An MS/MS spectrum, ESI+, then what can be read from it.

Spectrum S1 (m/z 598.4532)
83.0856	7	C6H11+
85.1014	18	C6H13+
89.0599	100	C4H9O2+
95.0855	5	C7H11+
97.1017	7	C7H13+
109.1015	7	C8H13+
117.0546	74	C5H9O3+
117.0911	16	C6H13O2+
133.0862	40	C6H13O3+
177.1127	9	C8H17O4+
255.2326	8	C16H31O2+
371.2249	8
399.2208	5
532.5199	6
-> Ion C30H64NO10+, likely [M+NH4]+ of C30H60O10; structure open. Estimated probability 0.98. Retention 677 s.
Candidates for C30H60O10 [M+NH4]+, with the chance of each: CCCCCCCCCCCCCC(=O)OCCOCCOCCOCCOCCOCCOCCOCCO, p=35%; something else, p=65%

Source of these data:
Source given for the study: environmental samples
Mass spectrometer: Q Exactive
Sample: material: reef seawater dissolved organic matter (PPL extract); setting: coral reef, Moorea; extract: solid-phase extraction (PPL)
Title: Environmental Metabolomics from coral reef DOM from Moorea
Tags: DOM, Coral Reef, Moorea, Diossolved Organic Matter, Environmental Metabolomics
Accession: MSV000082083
